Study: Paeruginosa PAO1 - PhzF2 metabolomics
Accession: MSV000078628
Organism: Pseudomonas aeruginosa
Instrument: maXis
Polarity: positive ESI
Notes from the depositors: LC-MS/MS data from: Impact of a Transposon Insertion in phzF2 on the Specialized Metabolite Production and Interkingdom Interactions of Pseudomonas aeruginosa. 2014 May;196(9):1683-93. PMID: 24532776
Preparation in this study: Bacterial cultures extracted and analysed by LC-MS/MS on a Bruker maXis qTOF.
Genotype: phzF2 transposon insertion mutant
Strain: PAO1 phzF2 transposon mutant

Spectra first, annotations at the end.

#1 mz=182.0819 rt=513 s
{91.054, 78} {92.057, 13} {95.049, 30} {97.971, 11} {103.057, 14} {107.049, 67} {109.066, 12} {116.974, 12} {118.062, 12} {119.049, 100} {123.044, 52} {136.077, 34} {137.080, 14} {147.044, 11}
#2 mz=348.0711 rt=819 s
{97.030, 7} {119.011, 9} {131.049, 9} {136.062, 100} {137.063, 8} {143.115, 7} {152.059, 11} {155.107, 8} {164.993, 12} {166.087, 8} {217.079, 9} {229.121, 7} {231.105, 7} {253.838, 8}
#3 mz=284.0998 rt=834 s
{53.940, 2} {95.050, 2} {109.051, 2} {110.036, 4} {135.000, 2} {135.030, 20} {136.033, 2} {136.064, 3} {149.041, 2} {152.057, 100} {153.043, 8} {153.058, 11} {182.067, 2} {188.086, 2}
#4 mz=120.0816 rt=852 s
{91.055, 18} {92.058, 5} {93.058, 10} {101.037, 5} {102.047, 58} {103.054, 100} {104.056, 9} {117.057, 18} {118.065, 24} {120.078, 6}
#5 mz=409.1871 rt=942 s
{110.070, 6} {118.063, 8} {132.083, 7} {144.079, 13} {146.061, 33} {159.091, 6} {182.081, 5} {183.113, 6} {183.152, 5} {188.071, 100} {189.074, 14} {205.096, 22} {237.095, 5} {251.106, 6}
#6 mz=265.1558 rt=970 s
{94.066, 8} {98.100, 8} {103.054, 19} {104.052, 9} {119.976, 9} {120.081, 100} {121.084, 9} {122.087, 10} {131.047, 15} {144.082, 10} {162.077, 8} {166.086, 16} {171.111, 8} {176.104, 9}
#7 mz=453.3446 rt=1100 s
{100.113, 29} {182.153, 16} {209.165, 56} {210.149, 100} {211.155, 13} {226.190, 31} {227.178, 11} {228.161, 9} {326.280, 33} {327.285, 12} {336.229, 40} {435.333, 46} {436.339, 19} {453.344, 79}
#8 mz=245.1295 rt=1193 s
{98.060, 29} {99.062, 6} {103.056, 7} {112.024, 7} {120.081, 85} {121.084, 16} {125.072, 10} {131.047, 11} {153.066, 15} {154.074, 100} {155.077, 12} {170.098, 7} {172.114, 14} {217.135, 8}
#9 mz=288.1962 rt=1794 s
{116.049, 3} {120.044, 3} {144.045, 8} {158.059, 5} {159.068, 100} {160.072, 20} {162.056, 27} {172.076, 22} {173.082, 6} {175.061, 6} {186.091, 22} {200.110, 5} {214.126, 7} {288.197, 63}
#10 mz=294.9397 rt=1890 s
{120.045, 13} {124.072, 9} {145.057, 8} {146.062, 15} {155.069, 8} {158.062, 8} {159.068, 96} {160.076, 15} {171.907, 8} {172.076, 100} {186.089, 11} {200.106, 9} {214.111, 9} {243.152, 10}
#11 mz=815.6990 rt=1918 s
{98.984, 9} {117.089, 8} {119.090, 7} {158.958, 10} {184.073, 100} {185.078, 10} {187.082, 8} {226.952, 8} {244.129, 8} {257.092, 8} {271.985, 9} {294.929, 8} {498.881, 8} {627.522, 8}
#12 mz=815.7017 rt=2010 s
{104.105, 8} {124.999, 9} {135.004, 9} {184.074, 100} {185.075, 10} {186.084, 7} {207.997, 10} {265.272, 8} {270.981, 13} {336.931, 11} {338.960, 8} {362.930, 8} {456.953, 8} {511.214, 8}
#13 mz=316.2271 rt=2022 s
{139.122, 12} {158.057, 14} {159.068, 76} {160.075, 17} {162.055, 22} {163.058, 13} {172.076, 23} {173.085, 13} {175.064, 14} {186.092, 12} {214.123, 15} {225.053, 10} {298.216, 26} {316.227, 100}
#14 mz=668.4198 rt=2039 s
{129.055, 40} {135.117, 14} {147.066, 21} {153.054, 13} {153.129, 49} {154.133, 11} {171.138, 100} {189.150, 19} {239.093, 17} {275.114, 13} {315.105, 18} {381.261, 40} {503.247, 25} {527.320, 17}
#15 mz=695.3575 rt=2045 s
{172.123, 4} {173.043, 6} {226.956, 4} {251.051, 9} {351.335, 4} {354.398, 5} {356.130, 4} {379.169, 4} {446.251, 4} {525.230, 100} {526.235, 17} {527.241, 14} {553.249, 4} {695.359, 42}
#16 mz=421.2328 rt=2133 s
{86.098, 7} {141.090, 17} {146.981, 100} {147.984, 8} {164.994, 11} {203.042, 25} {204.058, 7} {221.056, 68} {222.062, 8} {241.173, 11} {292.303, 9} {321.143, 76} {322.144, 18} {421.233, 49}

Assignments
1 (182.0819): [M+H]+ of C9H11NO3. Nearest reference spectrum Tyrosine, NC(Cc1ccc(O)cc1)C(=O)O; the fit is partial, so an isomer is as likely. Class: Carboxylic acids and derivatives.
Peak formulas, by exact mass: 91.054 = C7H7+ (loss of C2H5NO3); 95.049 = C6H7O+ (loss of C3H5NO2); 107.049 = C7H7O+ (loss of C2H5NO2); 109.066 = C7H9O+ (loss of C2H3NO2); 119.049 = C8H7O+ (loss of CH5NO2); 123.044 = C7H7O2+ (loss of C2H5NO); 136.077 = C8H10NO+ (loss of CH2O2); 147.044 = C9H7O2+ (loss of H2O + NH3)
2 (348.0711): Ion C10H15N5O7P+, likely [M+H]+ of C10H14N5O7P; structure open. Class: Purine nucleotides.
Peak formulas, by exact mass: 136.062 = C5H6N5+
Structure candidates for C10H14N5O7P [M+H]+, most likely first: 2'-Adenylic acid, Nc1ncnc2c1ncn2C1OC(CO)C(O)C1OP(=O)(O)O 47%; 3'-AMP, Nc1ncnc2c1ncn2C1OC(CO)C(OP(=O)(O)O)C1O 7%; adenosine 5'-monophosphate, Nc1ncnc2c1ncn2C1OC(COP(=O)(O)O)C(O)C1O 4%; 7-(5-O-phosphono-ribofuranosyl)-7H-purin-2-amine, N=c1nc2ncn(C3OC(COP(=O)(O)O)C(O)C3O)c2c[nH]1 4%; N=c1ncn(C2OC(COP(=O)(O)O)C(O)C2O)c2nc[nH]c12 3%; not listed 35%
3 (284.0998): Ion C10H14N5O5+, likely [M+H]+ of C10H13N5O5; structure open. Class: Purine nucleosides. (p = 0.96).
Peak formulas, by exact mass: 152.057 = C5H6N5O+
Structure candidates for C10H13N5O5 [M+H]+, most likely first: Guanosine, Nc1nc2c(ncn2C2OC(CO)C(O)C2O)c(=O)[nH]1 21%; not listed 79%
4 (120.0816): Ion formula C8H10N+; adduct and structure open.
Peak formulas, by exact mass: 91.055 = C7H7+ (loss of CH3N); 102.047 = C8H6+•; 103.054 = C8H7+ (loss of NH3)
5 (409.1871): Ion C22H25N4O4+, likely [M+H]+ of C22H24N4O4; structure open.
Peak formulas, by exact mass: 146.061 = C9H8NO+; 159.091 = C10H11N2+; 182.081 = C9H12NO3+; 183.113 = C9H15N2O2+; 188.071 = C11H10NO2+
6 (265.1558): Ion C14H21N2O3+, likely [M+H]+ of C14H20N2O3; structure open. Class: Carboxylic acids and derivatives.
Peak formulas, by exact mass: 94.066 = C6H8N+; 103.054 = C8H7+; 120.081 = C8H10N+; 144.082 = C10H10N+; 166.086 = C9H12NO2+ (loss of C5H9NO)
7 (453.3446): Ion formula C24H45N4O4+; adduct and structure open. (p = 1.00).
Peak formulas, by exact mass: 100.113 = C6H14N+; 182.153 = C11H20NO+; 209.165 = C12H21N2O+; 210.149 = C12H20NO2+; 228.161 = C12H22NO3+; 326.280 = C18H36N3O2+; 336.229 = C18H30N3O3+; 435.333 = C24H43N4O3+ (loss of H2O); 453.344 = C24H45N4O4+ (precursor)
8 (245.1295): Ion formula C14H17N2O2+; adduct and structure open. Class: Carboxylic acids and derivatives.
Peak formulas, by exact mass: 98.060 = C5H8NO+; 120.081 = C8H10N+; 125.072 = C6H9N2O+; 153.066 = C7H9N2O2+ (loss of C7H8); 154.074 = C7H10N2O2+•; 170.098 = C12H12N+ (loss of C2H5NO2); 217.135 = C13H17N2O+ (loss of CO)
9 (288.1962): Ion formula C18H26NO2+; adduct and structure open.
Peak formulas, by exact mass: 144.045 = C9H6NO+; 158.059 = C10H8NO+; 159.068 = C10H9NO+•; 162.056 = C9H8NO2+; 172.076 = C11H10NO+; 186.091 = C12H12NO+; 288.197 = C18H26NO2+ (precursor)
10 (294.9397): No confident match or formula.
11 (815.6990): Lipid: SM 42:1;O2 (C47H95N2O6P, [M+H]+).
Peak formulas, by exact mass: 98.984 = H4O4P+; 184.073 = C5H15NO4P+; 627.522 = C36H72N2O4P+
12 (815.7017): [M+H]+ of SM 42:1;O2, C47H95N2O6P (rule-based lipid annotation).
Peak formulas, by exact mass: 124.999 = C4HN2O3+; 184.074 = C5H15NO4P+
13 (316.2271): Ion C20H30NO2+, likely [M+H]+ of C20H29NO2; structure open. (p = 0.95).
Peak formulas, by exact mass: 159.068 = C10H9NO+•; 162.055 = C9H8NO2+; 172.076 = C11H10NO+; 175.064 = C10H9NO2+•; 186.092 = C12H12NO+; 214.123 = C14H16NO+; 298.216 = C20H28NO+ (loss of H2O); 316.227 = C20H30NO2+ (precursor)
Structure candidates for C20H29NO2 [M+H]+, most likely first: CCCCCCCCCCCc1cc(O)c2ccccc2[n+]1[O-] (in silico) 13%; not listed 87%
14 (668.4198): Ion C32H62NO13+, likely [M+NH4]+ of C32H58O13; structure open. (p = 0.91).
Peak formulas, by exact mass: 129.055 = C6H9O3+; 135.117 = C10H15+; 147.066 = C6H11O4+; 153.054 = C8H9O3+; 153.129 = C10H17O+; 171.138 = C10H19O2+; 189.150 = C10H21O3+; 239.093 = C12H15O5+; 275.114 = C12H19O7+
Structure candidates for C32H58O13 [M+NH4]+, most likely first: Rha-Rha-C10-C10, CCCCCCCC(CC(=O)O)OC(=O)CC(CCCCCCC)OC1OC(C)C(O)C(O)C1OC1OC(C)C(O)C(O)C1O 47%; CCCCCCCC(CC(=O)O)OC(=O)CC(CCCCCCC)OC1OC(C)C(O)C(OC2OC(C)C(O)C(O)C2O)C1O 12%; not listed 41%
15 (695.3575): No annotation.
16 (421.2328): Ion C18H39NaO7P+, likely [M+Na]+ of C18H39O7P; structure open. Class: Organic phosphoric acids and derivatives. (p = 0.96).
Peak formulas, by exact mass: 141.090 = C8H13O2+; 146.981 = C2H5NaO4P+; 164.994 = C2H7NaO5P+; 221.056 = C6H15NaO5P+; 321.143 = C12H27NaO6P+; 421.233 = C18H39NaO7P+ (precursor)
Structure candidates for C18H39O7P [M+Na]+, most likely first: Tri(butoxyethyl)phosphate, CCCCOCCOP(=O)(OCCOCCCC)OCCOCCCC 17%; not listed 83%
